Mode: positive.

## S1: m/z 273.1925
70.0660 28
72.0817 13
84.0815 57 C5H10N+ (C7H15N3O3 lost)
86.0971 60 C5H12N+ (C7H13N3O3 lost)
100.0763 75 C5H10NO+ (C7H15N3O2 lost)
110.0719 11
116.0711 18
120.0813 10
129.1026 19
130.0865 9
132.1023 20
142.0978 78 C6H12N3O+ (C6H13NO2 lost)
160.1083 726 C6H14N3O2+ (C6H11NO lost)
167.1546 23
168.1387 70 C10H18NO+ (C2H7N3O2 lost)
210.1606 42 C11H20N3O+ (CH5NO2 lost)
211.1449 23
213.1603 103 C11H21N2O2+ (CH4N2O lost)
214.1441 485 C11H20NO3+ (CH5N3 lost)
231.1715 10
256.1662 70 C12H22N3O3+ (NH3 lost)
273.1925 999 precursor
-> Likely formula C12H24N4O3 ([M+H]+, ion C12H25N4O3+). Likely class: Carboxylic acids and derivatives. Estimated probability 0.96. tR 8.5 min.
Chance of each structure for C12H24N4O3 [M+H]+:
  CCC(C)C(NC(=O)CCCCNC(=N)N)C(=O)O (in silico) 18%
  CC(C)CC(NC(=O)CCCCNC(=N)N)C(=O)O (in silico) 4%
  not listed 78%

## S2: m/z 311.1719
70.0660 90 C4H8N+
72.0816 67 C4H10N+
84.0815 156 C5H10N+
86.0971 70 C5H12N+
110.0719 39
116.0711 75 C5H10NO2+ (C9H13N3O2 lost)
120.0812 29
129.1026 44 C6H13N2O+ (C8H10N2O3 lost)
130.0866 37
136.0762 27
149.0712 35
151.0869 29
166.0979 71 C8H12N3O+ (C6H11NO3 lost)
177.0663 393 C9H9N2O2+ (C5H14N2O2 lost)
194.0930 262 C9H12N3O2+ (C5H11NO2 lost)
195.0778 43 C9H11N2O3+ (C5H12N2O lost)
248.1397 835 C13H18N3O2+ (CH5NO2 lost)
249.1422 24
276.1349 120 C14H18N3O3+ (H2O + NH3 lost)
294.1453 999 C14H20N3O4+ (NH3 lost)
295.1489 33
311.1714 141 precursor
-> Ion formula C14H23N4O4+; adduct and structure open. Estimated probability 0.98. tR 8.6 min.

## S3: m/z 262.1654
70.0660 43 C4H8N+ (C8H16O5 lost)
72.0816 11
84.0815 54 C5H10N+ (C7H14O5 lost)
86.0972 25
88.0400 76 C3H6NO2+ (C9H18O3 lost)
107.0496 11
116.0711 209 C5H10NO2+ (C7H14O3 lost)
120.0812 138 C8H10N+ (C4H14O5 lost)
163.1121 19
166.1231 36
173.0966 13
182.1546 111 C11H20NO+ (CH4O4 lost)
184.1336 999 C10H18NO2+ (C2H6O3 lost)
185.1371 15
191.1070 39
200.1652 11
202.1444 92 C10H20NO3+ (C2H4O2 lost)
208.1338 59 C12H18NO2+ (3 H2O lost)
209.1178 22
226.1441 229 C12H20NO3+ (2 H2O lost)
244.1549 60 C12H22NO4+ (H2O lost)
262.1656 272 precursor
-> Ion formula C12H24NO5+; adduct and structure open. Estimated probability 1.00. tR 8.7 min.

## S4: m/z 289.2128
70.0660 93 C4H8N+
72.0816 242 C4H10N+
73.0656 40 C4H9O+
84.0815 133 C5H10N+
86.0971 80 C5H12N+
110.0719 31
116.0711 55 C5H10NO2+ (C9H19NO2 lost)
120.0813 32 C8H10N+ (C6H19NO4 lost)
129.1026 72 C6H13N2O+ (C8H16O3 lost)
130.0866 31 C6H12NO2+ (C8H17NO2 lost)
155.1069 41 C9H15O2+ (C5H14N2O2 lost)
173.1177 52 C9H17O3+ (C5H12N2O lost)
201.1242 29 C9H17N2O3+ (C5H12O lost)
226.1806 66 C13H24NO2+ (CH5NO2 lost)
235.1807 48 C14H23N2O+ (3 H2O lost)
236.1651 42 C14H22NO2+ (2 H2O + NH3 lost)
243.2070 57 C13H27N2O2+ (CH2O2 lost)
253.1915 164 C14H25N2O2+ (2 H2O lost)
254.1753 71 C14H24NO3+ (H2O + NH3 lost)
271.2024 97 C14H27N2O3+ (H2O lost)
272.1862 688 C14H26NO4+ (NH3 lost)
289.2126 999 precursor
-> Ion formula C14H29N2O4+; adduct and structure open. Estimated probability 1.00. tR 8.7 min.

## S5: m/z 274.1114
67.0551 151 C5H7+
70.0660 240
72.0817 70
84.0815 425
86.0971 175
91.0549 487 C7H7+ (C5H13NO4S lost)
93.0706 146 C7H9+ (C5H11NO4S lost)
105.0704 559 C8H9+ (C4H11NO4S lost)
116.0712 111
119.0496 508 C8H7O+ (C4H13NO3S lost)
130.0867 80
133.0652 330 C9H9O+ (C3H11NO3S lost)
135.0808 168 C9H11O+ (C3H9NO3S lost)
137.0600 425 C8H9O2+ (C4H11NO2S lost)
151.0757 850 C9H11O2+ (C3H9NO2S lost)
160.1084 98
161.0600 367 C10H9O2+ (C2H11NO2S lost)
179.0707 999 C10H11O3+ (C2H9NOS lost)
197.0814 897 C10H13O4+ (C2H7NS lost)
214.1443 71 C11H20NO3+ (COS lost)
256.1912 135
257.0848 319 C12H17O4S+ (NH3 lost)
-> Tentative composition C12H20NO4S+. Estimated probability 0.80. tR 8.7 min.

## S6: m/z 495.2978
70.0659 56 C4H8N+
72.0816 41 C4H10N+
84.0451 19 C4H6NO+
84.0815 75 C5H10N+
86.0971 58 C5H12N+
98.0970 22 C6H12N+
100.0763 35 C5H10NO+
110.0718 28 C5H8N3+
112.1125 25 C7H14N+
116.0710 32 C5H10NO2+
129.1026 37 C6H13N2O+
129.1390 19 C7H17N2+
130.0867 18 C6H12NO2+
155.1182 23 C8H15N2O+
156.0771 19 C6H10N3O2+
421.2133 34 C25H29N2O4+ (C3H10N2 lost)
452.2555 140 C26H34N3O4+ (C2H5N lost)
466.2713 355 C27H36N3O4+ (CH3N lost)
467.2746 17
477.2970 24
478.2712 74 C28H36N3O4+ (NH3 lost)
495.2975 999 precursor
-> Likely formula C28H38N4O4 ([M+H]+, ion C28H39N4O4+). Estimated probability 0.94. tR 8.7 min.
Chance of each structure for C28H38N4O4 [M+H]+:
  O=C1CC2NCCCNCCCCN(CCCN1)C(=O)CCc1ccc(O)c(c1)Oc1ccc2cc1 (in silico) 11%
  O=C1CC(c2ccc(O)cc2)NCCCNCCCCN(C(=O)C=Cc2ccc(O)cc2)CCCN1 4%
  O=C1CC2NCCCNCCCCN(CCCN1)C(=O)C(Cc1ccc(O)cc1)c1cc2ccc1O (in silico) 3%
  not listed 82%

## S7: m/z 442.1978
70.0660 623 C4H8N+
72.0816 387 C4H10N+
84.0452 110 C4H6NO+
84.0815 459 C5H10N+
86.0972 345 C5H12N+
110.0719 213 C5H8N3+
116.0711 249 C5H10NO2+
119.0734 152 C8H9N+•
120.0814 119 C8H10N+
129.1027 178 C6H13N2O+
130.0868 124 C6H12NO2+
136.0761 121 C8H10NO+
156.0772 143 C6H10N3O2+
159.0770 81 C6H11N2O3+
213.1238 96 C10H17N2O3+
254.1182 173 C16H16NO2+ (C7H12N2O4 lost)
269.1291 410 C16H17N2O2+ (C7H11NO4 lost)
298.1082 196 C17H16NO4+ (C6H12N2O2 lost)
315.1349 999 C17H19N2O4+ (C6H9NO2 lost)
369.1807 104
379.1671 79 C22H23N2O4+ (CH5NO2 lost)
414.2035 126 C22H28N3O5+ (CO lost)
-> Likely formula C23H27N3O6 ([M+H]+, ion C23H28N3O6+). Likely class: Carboxylic acids and derivatives. Estimated probability 0.97. tR 8.8 min.
Chance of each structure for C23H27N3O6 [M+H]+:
  CC(C)C1NC(=O)C(N)Cc2ccc(O)c(c2)Oc2ccc(cc2)CC(C(=O)O)NC1=O (in silico) 17%
  CCCC1NC(=O)C(N)Cc2ccc(O)c(c2)Oc2ccc(cc2)CC(C(=O)O)NC1=O (in silico) 3%
  not listed 80%

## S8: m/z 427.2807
70.0660 999 C4H8N+
72.0816 682 C4H10N+
84.0452 148 C4H6NO+
84.0815 519 C5H10N+
86.0972 595 C5H12N+
110.0718 258
114.0668 143
116.0711 449 C5H10NO2+
120.0813 120 C8H10N+
129.1027 214 C6H13N2O+
130.0867 185 C6H12NO2+
134.0968 209 C9H12N+
156.0771 185
164.1075 133 C10H14NO+
185.0929 112 C8H13N2O3+
213.1239 463 C10H17N2O3+
269.1543 132
355.2390 157 C22H31N2O2+ (H8O4 lost)
373.1776 272
373.2506 475 C22H33N2O3+ (3 H2O lost)
391.2602 547 C22H35N2O4+ (2 H2O lost)
409.2714 340 C22H37N2O5+ (H2O lost)
-> Likely formula C22H38N2O6 ([M+H]+, ion C22H39N2O6+). Likely class: Carboxylic acids and derivatives. Estimated probability 0.93. tR 8.8 min.

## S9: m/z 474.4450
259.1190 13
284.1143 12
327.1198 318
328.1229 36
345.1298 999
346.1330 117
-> No confident match or formula. tR 8.8 min.

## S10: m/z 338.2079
70.0660 75 C4H8N+
72.0817 30 C4H10N+
84.0815 117 C5H10N+
86.0971 88 C5H12N+
95.0610 25 C5H7N2+
110.0718 27 C5H8N3+
116.0711 45 C5H10NO2+
129.1027 39 C6H13N2O+
234.1242 75 C12H16N3O2+ (C5H12O2 lost)
235.1278 35
240.1098 26
247.1812 30 C15H23N2O+ (C2H5NO3 lost)
257.1655 27 C16H21N2O+ (CH7NO3 lost)
265.1917 132 C15H25N2O2+ (C2H3NO2 lost)
274.1923 34 C16H24N3O+ (CH2O2 + H2O lost)
275.1037 28
277.1917 28 C16H25N2O2+ (CH3NO2 lost)
280.1300 60 C13H18N3O4+ (C4H10 lost)
292.2025 447 C16H26N3O2+ (CH2O2 lost)
294.2183 44 C16H28N3O2+ (CO2 lost)
320.1968 34
338.2082 999 precursor
-> Likely formula C17H27N3O4 ([M+H]+, ion C17H28N3O4+). Estimated probability 0.80. tR 8.8 min.

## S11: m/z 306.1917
62.0610 95 C2H8NO+
70.0660 76 C4H8N+
72.0452 31
72.0816 30
84.0451 24
84.0815 137 C5H10N+
86.0971 77 C5H12N+
110.0718 47
114.0555 36
116.0711 44 C5H10NO2+ (C9H18O4 lost)
132.0659 183 C5H10NO3+ (C9H18O3 lost)
156.0771 29
210.1494 195 C12H20NO2+ (C2H8O4 lost)
226.1806 66 C13H24NO2+ (CH4O4 lost)
228.1598 579 C12H22NO3+ (C2H6O3 lost)
231.0758 31
244.1912 74 C13H26NO3+ (CH2O3 lost)
246.1703 999 C12H24NO4+ (C2H4O2 lost)
252.1599 318 C14H22NO3+ (3 H2O lost)
270.1707 172 C14H24NO4+ (2 H2O lost)
288.1814 149 C14H26NO5+ (H2O lost)
306.1919 585 precursor
-> Likely formula C14H27NO6 ([M+H]+, ion C14H28NO6+). Estimated probability 0.98. tR 8.9 min.

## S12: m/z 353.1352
70.0659 130 C4H8N+
72.0816 55 C4H10N+
84.0814 226 C5H10N+
86.0971 91 C5H12N+
110.0718 44
116.0710 58 C5H10NO2+
129.1026 40 C6H13N2O+
130.0865 62 C6H12NO2+
194.1179 73 C11H16NO2+ (C5H5NO5 lost)
229.0977 46 C13H13N2O2+ (C3H8O5 lost)
243.1131 140 C14H15N2O2+ (C2H6O5 lost)
244.0968 43 C14H14NO3+ (C2H7NO4 lost)
257.0924 85 C14H13N2O3+ (C2H8O4 lost)
271.1080 999 C15H15N2O3+ (CH6O4 lost)
272.0889 55
273.1236 42 C15H17N2O3+ (CH4O4 lost)
289.1190 37
290.1028 124 C15H16NO5+ (CH5NO2 lost)
299.1031 204 C16H15N2O4+ (3 H2O lost)
306.0976 121 C15H16NO6+ (CH5NO lost)
307.1305 40 C15H19N2O5+ (CH2O2 lost)
317.1138 109 C16H17N2O5+ (2 H2O lost)
-> Ion formula C16H21N2O7+; adduct and structure open. Estimated probability 0.93. tR 8.9 min.

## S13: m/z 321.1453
70.0660 37
71.0500 18
72.0816 19
73.0292 22
84.0815 60 C5H10N+
86.0971 30
99.0446 125 C5H7O2+
116.0711 58 C5H10NO2+
117.0550 285 C5H9O3+
120.0812 19
144.0811 26
146.0604 49 C9H8NO+ (C7H13NO4 lost)
159.0919 23
162.0949 22
177.1028 18
188.0709 999 C11H10NO2+ (C5H11NO3 lost)
189.0746 22
205.0976 263 C11H13N2O2+ (C5H8O3 lost)
214.0867 26
231.1133 47 C13H15N2O2+ (C3H6O3 lost)
304.1176 23
321.1477 18 precursor
-> Likely formula C16H20N2O5 ([M+H]+, ion C16H21N2O5+). Estimated probability 0.93. tR 8.9 min.
Chance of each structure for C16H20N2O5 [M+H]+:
  NC(Cc1cn(C2CC(O)C(CO)O2)c2ccccc12)C(=O)O (in silico) 19%
  not listed 81%

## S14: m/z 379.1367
70.0659 25
84.0814 24
86.0970 15
130.0501 17
204.0883 127
216.0878 999 C9H14NO5+ (C6H5N5O lost)
217.0922 13
230.1036 54
240.0880 82
242.1037 39
244.0832 21
246.0985 149
258.0987 97
283.0941 25
286.0934 620 C10H14N4O6+•
315.1203 48 C14H15N6O3+ (CH2O2 + H2O lost)
329.0995 21
333.1308 24
343.1156 15
347.1102 29
361.1255 20
379.1364 86 precursor
-> Likely formula C15H18N6O6 ([M+H]+, ion C15H19N6O6+). Estimated probability 0.91. tR 8.9 min.
Chance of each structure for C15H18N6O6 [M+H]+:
  COC(=O)NC(C(=O)O)C(O)Cc1c(C)nc2n(C)c3nc[nH]c3c(=O)n12 (in silico) 22%
  not listed 78%

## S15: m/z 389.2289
70.0659 87 C4H8N+
72.0816 40 C4H10N+
82.0658 63 C5H8N+
84.0814 984 C5H10N+
86.0971 78 C5H12N+
98.0970 230 C6H12N+
110.0717 26
113.1078 37
116.0711 39
128.0709 961 C6H10NO2+
129.1025 41 C6H13N2O+
130.0865 763 C6H12NO2+
142.0865 361 C7H12NO2+
147.1130 113 C6H15N2O2+
156.0771 25
186.0766 94 C8H12NO4+
203.1029 999 C8H15N2O4+ (C10H18O3 lost)
214.1444 25
326.1971 28
343.2235 114 C17H31N2O5+ (CH2O2 lost)
371.2189 47 C18H31N2O6+ (H2O lost)
389.2303 280 precursor
-> Likely formula C18H32N2O7 ([M+H]+, ion C18H33N2O7+). Likely class: Carboxylic acids and derivatives. Estimated probability 0.95. tR 8.9 min.

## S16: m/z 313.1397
70.0660 74 C4H8N+
72.0816 41 C4H10N+
73.0292 43 C3H5O2+
84.0815 999 C5H10N+
86.0971 60 C5H12N+
88.0400 32
110.0718 53
116.0711 44 C5H10NO2+ (C9H11NO4 lost)
130.0867 62 C6H12NO2+ (C8H9NO4 lost)
134.0968 442 C9H12N+ (C5H9NO6 lost)
149.0059 36
178.0865 34
188.1077 32
197.1290 202 C10H17N2O2+ (C4H4O4 lost)
204.1024 299 C12H14NO2+ (C2H7NO4 lost)
206.1181 29
209.0273 179
222.1129 199 C12H16NO3+ (C2H5NO3 lost)
249.1238 395 C13H17N2O3+ (CH2O2 + H2O lost)
251.1393 35
267.1345 714 C13H19N2O4+ (CH2O2 lost)
313.1416 97 precursor
-> Tentative composition C14H21N2O6+. Estimated probability 0.58. tR 8.9 min.
Chance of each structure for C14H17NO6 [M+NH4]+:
  2-[[(1R)-1-carboxy-2-phenylethyl]amino]pentanedioic acid, O=C(O)CCC(NC(Cc1ccccc1)C(=O)O)C(=O)O 12%
  not listed 88%

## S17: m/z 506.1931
119.0731 210 C8H9N+•
120.0813 24
136.0757 241 C8H10NO+
146.0601 47 C9H8NO+
150.0551 25
162.0550 25
176.0707 40 C10H10NO2+
252.1020 90 C16H14NO2+
254.1174 217
269.1284 571 C13H19NO5+•
280.0970 34
286.1075 31
298.1073 230 C14H18O7+•
315.1337 999 C14H21NO7+•
316.1371 43
387.1703 27
415.1656 36
432.1922 43 C25H26N3O4+ (C2H2O3 lost)
433.1761 82 C25H25N2O5+ (C2H3NO2 lost)
443.1603 32
461.1712 54 C26H25N2O6+ (CH3NO lost)
478.1978 53 C26H28N3O6+ (CO lost)
-> Likely formula C27H27N3O7 ([M+H]+, ion C27H28N3O7+). Likely class: Carboxylic acids and derivatives. Estimated probability 0.98. tR 8.9 min.
Chance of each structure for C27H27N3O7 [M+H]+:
  NC1Cc2ccc(O)c(c2)Oc2ccc(cc2)CC(C(=O)O)NC(=O)C(Cc2ccc(O)cc2)NC1=O (in silico) 14%
  NC1Cc2ccc(cc2)Oc2cc(ccc2O)CC(C(=O)O)N=C(O)C(Cc2ccc(O)cc2)N=C1O (in silico) 3%
  not listed 83%

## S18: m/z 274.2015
70.0660 49 C4H8N+
72.0816 11
81.0706 8
84.0452 8
84.0815 60 C5H10N+ (C9H18O4 lost)
86.0971 22
95.0860 8
110.0719 15
116.0711 16
120.0812 9
123.0563 8
130.0866 10
172.1339 10
174.1240 8
194.1545 13
212.1651 61 C12H22NO2+ (C2H6O2 lost)
220.1706 18
238.1810 101 C14H24NO2+ (2 H2O lost)
255.1706 9
256.1915 566 C14H26NO3+ (H2O lost)
257.1950 15
274.2020 999 precursor
-> Likely formula C14H27NO4 ([M+H]+, ion C14H28NO4+). Estimated probability 0.94. tR 8.9 min.

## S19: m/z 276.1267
70.0660 67
72.0816 32
84.0815 167
86.0972 50
91.0549 41 C7H7+ (C5H15NO4S lost)
93.0705 125 C7H9+ (C5H13NO4S lost)
110.0718 36
116.0711 48
117.0703 75 C9H9+ (C3H13NO4S lost)
121.0652 138 C8H9O+ (C4H13NO3S lost)
130.0867 65
135.0808 451 C9H11O+ (C3H11NO3S lost)
153.0914 204 C9H13O2+ (C3H9NO2S lost)
163.0757 789 C10H11O2+ (C2H11NO2S lost)
181.0863 999 C10H13O3+ (C2H9NOS lost)
199.0971 466 C10H15O4+ (C2H7NS lost)
213.0586 43 C10H13O3S+ (C2H9NO lost)
216.1601 163 C11H22NO3+ (COS lost)
241.0899 41 C12H17O3S+ (H2O + NH3 lost)
257.1952 56
258.1252 31
259.1005 379 C12H19O4S+ (NH3 lost)
-> Ion formula C12H22NO4S+; adduct and structure open. Estimated probability 1.00. tR 8.9 min.

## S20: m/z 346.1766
70.0660 55 C4H8N+
72.0816 35
74.0608 32
84.0815 91 C5H10N+
86.0971 145 C5H12N+
101.0715 66 C4H9N2O+
113.1078 36
116.0711 36
128.0710 44 C6H10NO2+
129.1027 25
142.0866 28
142.1230 26
143.1183 33
155.1182 130 C8H15N2O+ (C10H9NO3 lost)
165.0550 25
183.1133 26
187.1445 999 C9H19N2O2+ (C9H5NO2 lost)
201.1238 290 C9H17N2O3+ (C9H7NO lost)
215.1395 96 C10H19N2O3+ (C8H5NO lost)
241.1340 25
328.1661 143 C18H22N3O3+ (H2O lost)
346.1765 113 precursor
-> Likely formula C18H23N3O4 ([M+H]+, ion C18H24N3O4+). Estimated probability 0.86. tR 9.0 min.
Chance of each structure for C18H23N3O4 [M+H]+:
  CC(=O)NC(CCCCNCC(=O)c1c[nH]c2ccccc12)C(=O)O (in silico) 13%
  not listed 87%

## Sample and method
Organism or sample type: Mus musculus
Acquired on: Q-Exactive
Study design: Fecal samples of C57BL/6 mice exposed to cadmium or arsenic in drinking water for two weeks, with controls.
Material: feces
Strain: C57BL/6
Method: nanoLC Q-Exactive positive DDA
Time: 2 weeks exposure
Medium: drinking water
Dataset: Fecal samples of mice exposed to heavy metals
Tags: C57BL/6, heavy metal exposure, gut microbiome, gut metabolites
